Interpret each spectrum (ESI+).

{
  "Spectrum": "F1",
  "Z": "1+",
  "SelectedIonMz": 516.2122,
  "ms2": [[304.0760,4],[342.0938,4],[400.1315,4],[428.1265,32,"C17H15FN9O4+"],[480.1833,4],[498.2041,74,"C22H25FN9O4+"],[499.2583,4],[516.2162,100,"C22H27FN9O5+ (precursor)"]]
}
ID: Formula only (level 4): C22H26FN9O5, [M+H]+. Observed at 259 s.

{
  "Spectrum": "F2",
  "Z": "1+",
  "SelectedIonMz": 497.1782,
  "ms2": [[91.0567,5],[103.0551,5,"C8H7+"],[105.0715,11,"C8H9+"],[133.0669,10],[161.0582,44,"C8H10NaO2+"],[163.0772,30,"C10H11O2+"],[193.0874,100,"C11H13O3+"],[199.0767,7,"C13H11O2+"],[259.0806,15],[291.1100,12,"C12H19O8+"],[323.1247,9,"C18H20NaO4+"],[415.1661,20],[497.1844,95,"C25H30NaO9+ (precursor)"]]
}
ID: C25H30NaO9+; most likely C25H30O9 as [M+Na]+. No structure assigned. Estimated probability 0.97. Observed at 300 s.
Chance of each structure for C25H30O9 [M+Na]+: COc1cc(C(OC)C(COC(C)=O)Oc2ccc(C=CCOC(C)=O)cc2OC)ccc1O (in silico) 0.06 | COCC=Cc1ccc(OC(COC(C)=O)C(OC(C)=O)c2ccc(O)c(OC)c2)c(OC)c1 (in silico) 0.03 | COc1ccc(C(OC(C)=O)C(COC(C)=O)Oc2ccc(C(C)OC(C)=O)cc2)cc1OC 0.03 | not listed 0.88

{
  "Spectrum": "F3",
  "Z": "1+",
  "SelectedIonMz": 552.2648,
  "ms2": [[69.0355,77],[87.0432,13,"C4H7O2+"],[155.0694,100,"C8H11O3+"],[173.0802,41,"C8H13O4+"],[191.0927,20,"C8H15O5+"],[241.1068,27,"C12H17O5+"],[259.1172,51,"C12H19O6+"],[277.1240,13,"C19H17O2+"],[291.1021,16,"C19H15O3+"],[323.1261,17],[345.1491,28],[345.1740,11,"C13H29O10+"],[363.1742,33],[431.1996,44],[449.2052,48],[535.2359,33,"C24H39O13+"]]
}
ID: Ion formula C24H42NO13+; adduct and structure open. Class: Carboxylic acids and derivatives. Estimated probability 0.99. Observed at 277 s.

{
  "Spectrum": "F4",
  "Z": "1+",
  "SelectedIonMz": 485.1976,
  "ms2": [[111.0461,1],[195.0632,6,"C8H12NaO4+"],[209.0757,4],[213.0711,5,"C17H9+"],[263.1034,1],[281.0983,2,"C12H18NaO6+"],[291.0973,1],[295.1139,12,"C13H20NaO6+"],[299.1080,11,"C12H20NaO7+"],[363.1237,2,"C13H24NaO10+"],[375.2025,2],[381.1133,3,"C16H22NaO9+"],[381.1558,6],[385.1479,3],[439.1748,3],[485.1992,100,"C21H34NaO11+ (precursor)"]]
}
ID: C21H34NaO11+; most likely C21H34O11 as [M+Na]+. No structure assigned. Class: Carboxylic acids and derivatives. Estimated probability 0.98. Observed at 283 s.
Chance of each structure for C21H34O11 [M+Na]+: COC(=O)CC(C)OC(=O)CC(C)OC(=O)CC(C)OC(=O)CC(C)OC(=O)CC(C)O (in silico) 0.23 | not listed 0.77

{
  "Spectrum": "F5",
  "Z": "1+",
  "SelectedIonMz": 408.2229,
  "ms2": [[59.0511,15],[69.0348,100,"C4H5O+"],[80.0513,15],[83.0494,81,"C5H7O+"],[87.0452,55,"C4H7O2+"],[101.0595,62,"C5H9O2+"],[107.0519,14],[115.0753,14,"C6H11O2+"],[119.0699,22,"C5H11O3+"],[155.0699,50,"C8H11O3+"],[169.0845,24],[187.0943,18],[201.1142,19,"C10H17O4+"],[219.1215,15,"C10H19O5+"],[236.1541,15],[255.1288,16],[305.1574,32,"C14H25O7+"],[391.2106,13]]
}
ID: C18H34NO9+; most likely C18H30O9 as [M+NH4]+. No structure assigned. Estimated probability 0.96. Observed at 280 s.

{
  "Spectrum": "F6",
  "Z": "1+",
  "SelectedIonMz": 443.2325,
  "ms2": [[81.0732,3],[91.0577,3],[114.1303,2],[137.0570,5],[203.0895,5],[259.0718,4],[260.0936,1],[351.1076,3],[397.2276,5,"C27H29N2O+"],[398.2332,5],[399.1332,14],[399.1618,5],[399.1718,29,"C25H23N2O3+"],[413.1885,10,"C26H25N2O3+"],[415.1937,3],[425.2464,3],[443.2319,100,"C28H31N2O3+ (precursor)"]]
}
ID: Ion formula C28H31N2O3+; adduct and structure open. Class: Benzopyrans. Estimated probability 0.94. Observed at 304 s.

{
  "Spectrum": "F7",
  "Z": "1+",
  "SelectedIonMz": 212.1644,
  "ms2": [[41.0428,35],[55.0562,81],[67.0558,49,"C5H7+"],[69.0710,100,"C5H9+"],[77.0397,33,"C6H5+"],[79.0553,76,"C6H7+"],[81.0706,98,"C6H9+"],[83.0861,93,"C6H11+"],[86.0604,30,"C4H8NO+"],[91.0546,66,"C7H7+"],[93.0698,78,"C7H9+"],[95.0851,41,"C7H11+"],[97.0659,45,"C6H9O+"],[107.0856,73,"C8H11+"],[121.1014,39,"C9H13+"],[149.1321,86,"C11H17+"],[166.1588,85,"C11H20N+"],[194.1515,51]]
}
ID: Ion formula C12H22NO2+; adduct and structure open. Estimated probability 1.00. Observed at 264 s.

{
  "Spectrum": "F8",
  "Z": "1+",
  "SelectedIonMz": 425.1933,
  "ms2": [[109.0650,7,"C7H9O+"],[193.0237,5],[203.0905,8,"C9H15O5+"],[230.0869,6],[231.0757,7],[243.1357,4],[247.0807,4],[248.0808,15],[263.1055,30,"C18H15O2+"],[276.0739,8],[277.0867,19,"C18H13O3+"],[277.1222,5,"C19H17O2+"],[291.1037,41,"C19H15O3+"],[293.0811,19,"C18H13O4+"],[323.1261,100,"C20H19O4+"],[323.1605,5],[407.1873,6,"C25H27O5+"],[425.1940,27,"C25H29O6+ (precursor)"]]
}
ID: Ion formula C25H29O6+; adduct and structure open. Estimated probability 0.97. Observed at 284 s.

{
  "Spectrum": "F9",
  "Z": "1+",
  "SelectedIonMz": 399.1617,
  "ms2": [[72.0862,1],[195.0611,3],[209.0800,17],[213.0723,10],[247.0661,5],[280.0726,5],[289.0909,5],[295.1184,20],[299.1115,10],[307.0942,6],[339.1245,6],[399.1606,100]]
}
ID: C17H28NaO9+; most likely C17H28O9 as [M+Na]+. No structure assigned. Class: Carboxylic acids and derivatives. Estimated probability 0.96. Observed at 256 s.
Chance of each structure for C17H28O9 [M+Na]+: COC(=O)CC(C)OC(=O)CC(C)OC(=O)CC(C)OC(=O)CC(C)O (in silico) 0.20 | not listed 0.80

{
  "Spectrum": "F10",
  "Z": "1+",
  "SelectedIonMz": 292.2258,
  "ms2": [[67.0565,32],[79.0543,36,"C6H7+"],[81.0721,32],[84.9618,31],[91.0553,43,"C7H7+"],[93.0694,36,"C7H9+"],[95.0852,33,"C7H11+"],[119.0826,44],[121.0675,41],[131.0846,34,"C10H11+"],[133.1025,64,"C10H13+"],[135.0815,31,"C9H11O+"],[135.1189,35],[145.1036,36],[151.1114,27,"C10H15O+"],[159.1167,38,"C12H15+"],[233.1876,28],[275.1987,100,"C18H27O2+"]]
}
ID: Ion formula C18H30NO2+; adduct and structure open. Estimated probability 0.98. Observed at 270 s.
Chance of each structure for C18H26O2 [M+NH4]+: Nandrolone, CC12CCC3C4CCC(=O)C=C4CCC3C1CCC2O 0.10 | not listed 0.90

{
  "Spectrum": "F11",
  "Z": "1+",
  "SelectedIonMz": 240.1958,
  "ms2": [[55.0575,20],[57.0351,16,"C3H5O+"],[67.0558,64,"C5H7+"],[77.0399,27,"C6H5+"],[79.0562,43],[81.0709,66,"C6H9+"],[91.0545,22,"C7H7+"],[93.0716,51,"C7H9+"],[95.0865,100,"C7H11+"],[105.0707,13,"C8H9+"],[107.0858,12,"C8H11+"],[109.1025,17,"C8H13+"],[121.1011,39,"C9H13+"],[135.1178,17,"C10H15+"],[145.1012,17,"C11H13+"],[177.1639,12,"C13H21+"],[187.1482,13,"C14H19+"],[223.1669,16]]
}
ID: Ion formula C14H26NO2+; adduct and structure open. Estimated probability 0.99. Observed at 315 s.

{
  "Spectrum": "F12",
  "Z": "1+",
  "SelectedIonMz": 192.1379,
  "ms2": [[65.0411,13],[72.0457,10,"C3H6NO+"],[91.0547,97,"C7H7+"],[119.0491,100,"C8H7O+"],[192.1386,17,"C12H18NO+ (precursor)"]]
}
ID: Ion formula C12H18NO+; adduct and structure open. Estimated probability 1.00. Observed at 291 s.

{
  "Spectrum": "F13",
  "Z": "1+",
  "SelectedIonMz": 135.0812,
  "ms2": [[43.0559,5],[51.0244,16,"C4H3+"],[55.0217,6],[55.0597,4],[57.0733,4],[77.0396,80,"C6H5+"],[91.0554,20,"C7H7+"],[107.0505,100,"C7H7O+"]]
}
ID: Ion formula C9H11O+; adduct and structure open. Estimated probability 1.00. Observed at 289 s.
Chance of each structure for C9H10O [M+H]+: anol, CC=Cc1ccc(O)cc1 0.30 | not listed 0.70

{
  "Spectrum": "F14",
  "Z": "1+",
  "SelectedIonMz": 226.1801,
  "ms2": [[41.0415,26],[55.0544,28,"C4H7+"],[67.0549,75,"C5H7+"],[77.0396,32,"C6H5+"],[79.0551,93,"C6H7+"],[81.0696,100,"C6H9+"],[83.0873,18],[85.0659,25,"C5H9O+"],[91.0538,62,"C7H7+"],[93.0702,48,"C7H9+"],[95.0836,80],[107.0854,26,"C8H11+"],[109.1017,20,"C8H13+"],[117.0658,26],[121.0997,40],[131.0854,21,"C10H11+"],[173.1280,21],[209.1537,18,"C13H21O2+"]]
}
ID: Ion formula C13H24NO2+; adduct and structure open. Estimated probability 1.00. Observed at 286 s.

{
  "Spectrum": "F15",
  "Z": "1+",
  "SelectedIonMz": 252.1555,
  "ms2": [[45.0368,18],[46.0642,5,"C2H8N+"],[46.0704,21],[55.0551,12,"C4H7+"],[57.0715,8,"C4H9+"],[73.0297,100,"C3H5O2+"],[77.0385,5,"C6H5+"],[89.0622,36],[101.0963,21,"C6H13O+"],[117.0612,6],[145.1177,22],[151.0974,29],[207.1599,23],[235.1606,16]]
}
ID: C12H23NNaO3+; most likely C12H23NO3 as [M+Na]+. No structure assigned. This ion alone may not settle the call. Estimated probability 0.93. Observed at 263 s.

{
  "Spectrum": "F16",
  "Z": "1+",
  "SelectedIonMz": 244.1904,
  "ms2": [[41.0409,25],[55.0567,45],[67.0553,37,"C5H7+"],[69.0712,51,"C5H9+"],[79.0564,24],[81.0706,49,"C6H9+"],[83.0849,35,"C6H11+"],[93.0696,26,"C7H9+"],[95.0859,42,"C7H11+"],[97.1022,32,"C7H13+"],[107.0871,34,"C8H11+"],[121.1056,20],[163.1483,41,"C12H19+"],[180.1773,83],[181.1590,24,"C12H21O+"],[208.1706,100,"C13H22NO+"],[209.1500,25],[226.1798,86,"C13H24NO2+"]]
}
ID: C13H26NO3+; most likely C13H25NO3 as [M+H]+. No structure assigned. Class: Fatty Acyls. Estimated probability 0.94. Observed at 293 s.
Chance of each structure for C13H25NO3 [M+H]+: 13-amino-13-oxotridecanoic acid, NC(=O)CCCCCCCCCCCC(=O)O (in silico) 0.21 | not listed 0.79

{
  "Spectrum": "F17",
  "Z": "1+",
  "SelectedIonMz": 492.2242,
  "ms2": [[103.0547,11,"C8H7+"],[105.0697,8,"C8H9+"],[131.0484,19,"C9H7O+"],[133.0654,20,"C9H9O+"],[161.0599,77,"C10H9O2+"],[163.0718,37],[179.0693,21,"C10H11O3+"],[193.0863,100,"C11H13O3+"],[199.0751,24,"C13H11O2+"],[259.0959,15,"C15H15O4+"],[260.0825,8],[291.1008,54],[323.1319,17,"C13H23O9+"],[351.1176,55],[355.1284,18],[383.1395,21],[383.1633,12],[474.3093,9]]
}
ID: C25H34NO9+; most likely C25H30O9 as [M+NH4]+. No structure assigned. Class: Phenols. Estimated probability 0.98. Observed at 299 s.
Chance of each structure for C25H30O9 [M+NH4]+: COCC=Cc1ccc(OC(COC(C)=O)C(OC(C)=O)c2ccc(O)c(OC)c2)c(OC)c1 (in silico) 0.09 | COc1cc(C(OC)C(COC(C)=O)Oc2ccc(C=CCOC(C)=O)cc2OC)ccc1O (in silico) 0.08 | not listed 0.83

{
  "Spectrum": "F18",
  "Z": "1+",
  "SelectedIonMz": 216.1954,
  "ms2": [[55.0570,66],[69.0716,75],[79.0555,40,"C6H7+"],[81.0718,65],[83.0867,77,"C6H11+"],[86.0613,39,"C4H8NO+"],[91.0600,47],[93.0695,39,"C7H9+"],[95.0844,30,"C7H11+"],[97.0659,29,"C6H9O+"],[97.1021,59,"C7H13+"],[107.0877,70],[111.0810,25,"C7H11O+"],[121.1025,26,"C9H13+"],[135.1177,42,"C10H15+"],[139.1135,28,"C9H15O+"],[163.1498,100,"C12H19+"],[181.1608,60,"C12H21O+"]]
}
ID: Ion formula C12H26NO2+; adduct and structure open. Estimated probability 1.00. Observed at 272 s.
Chance of each structure for C12H25NO2 [M+H]+: 12-hydroxydodecanamide, NC(=O)CCCCCCCCCCCO 0.15 | 3-hydroxydodecanamide, CCCCCCCCCC(O)CC(N)=O 0.07 | not listed 0.78

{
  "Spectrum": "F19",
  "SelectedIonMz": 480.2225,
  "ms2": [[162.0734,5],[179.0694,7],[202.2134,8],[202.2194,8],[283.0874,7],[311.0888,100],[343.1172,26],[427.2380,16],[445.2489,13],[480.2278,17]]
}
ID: No annotation. Observed at 296 s.

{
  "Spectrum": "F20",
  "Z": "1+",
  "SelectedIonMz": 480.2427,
  "ms2": [[59.0509,27],[69.0341,76,"C4H5O+"],[87.0445,30,"C4H7O2+"],[101.0604,100,"C5H9O2+"],[119.0710,35,"C5H11O3+"],[155.0705,89,"C8H11O3+"],[169.0825,17],[173.0835,51],[187.0976,65,"C9H15O4+"],[205.1074,23,"C9H17O5+"],[241.1069,30,"C12H17O5+"],[273.1341,49,"C13H21O6+"],[345.1462,27],[359.1643,12],[377.1600,17,"C20H25O7+"],[377.1777,14,"C17H29O9+"],[463.1783,22],[463.2058,46]]
}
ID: Ion formula C21H38NO11+; adduct and structure open. Estimated probability 0.99. Observed at 276 s.

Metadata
Source given for the study: unidentified soil organisms
Acquired on: TripleTOF 5600
Sample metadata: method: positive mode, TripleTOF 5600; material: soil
Title: Nitrogen deposition soil samples
Accession: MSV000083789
